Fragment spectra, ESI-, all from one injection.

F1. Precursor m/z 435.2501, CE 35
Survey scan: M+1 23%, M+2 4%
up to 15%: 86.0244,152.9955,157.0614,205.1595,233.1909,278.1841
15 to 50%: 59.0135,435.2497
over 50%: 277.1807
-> Likely formula C23H36N2O6 ([M-H]-, ion C23H35N2O6-). Likely class: Carboxylic acids and derivatives. Confidence 0.97. RT = 594 s.
Candidates for C23H36N2O6 [M-H]-, with the chance of each: CC(C)(C)c1cc(CCC(=O)OCCNC(=O)C(=O)NCCO)cc(C(C)(C)C)c1O (in silico), p=22%; other, p=78%
Fragment ions: 59.0135 C2H3O2-; 205.1595 C14H21O-; 233.1909 C16H25O-; 277.1807 C17H25O3-; 435.2497 C23H35N2O6- precursor

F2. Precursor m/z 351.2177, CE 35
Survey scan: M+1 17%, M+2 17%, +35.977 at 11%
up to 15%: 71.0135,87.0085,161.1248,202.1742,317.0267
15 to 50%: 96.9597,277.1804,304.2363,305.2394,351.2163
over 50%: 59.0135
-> Composition C20H31O5-; not identified further. Confidence 0.97. RT = 593 s.
Fragment ions: 59.0135 C2H3O2-; 71.0135 C3H3O2-; 87.0085 C3H3O3-; 277.1804 C17H25O3-; 351.2163 C20H31O5- precursor

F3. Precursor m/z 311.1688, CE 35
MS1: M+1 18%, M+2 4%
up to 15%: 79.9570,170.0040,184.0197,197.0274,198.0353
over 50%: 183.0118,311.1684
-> Composition C17H27O3S-; not identified further. Likely class: Benzene and substituted derivatives. Confidence 1.00. RT = 594 s.
Fragment ions: 183.0118 C8H7O3S-; 184.0197 C8H8O3S-•; 197.0274 C9H9O3S-; 311.1684 C17H27O3S- precursor

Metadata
Species: Homo sapiens
Acquired on: Thermo Fusion Tribrid Orbitrap
Treatment: none (non-IBD control)
Material: colon biopsy
Clinical group: non-IBD control
Sample: factor: Control; chromatography: Reversed phase; ACQUITY UPLC CSH C18 (100 x 1 mm, 1.7 um); sample source: Biopsy
Study: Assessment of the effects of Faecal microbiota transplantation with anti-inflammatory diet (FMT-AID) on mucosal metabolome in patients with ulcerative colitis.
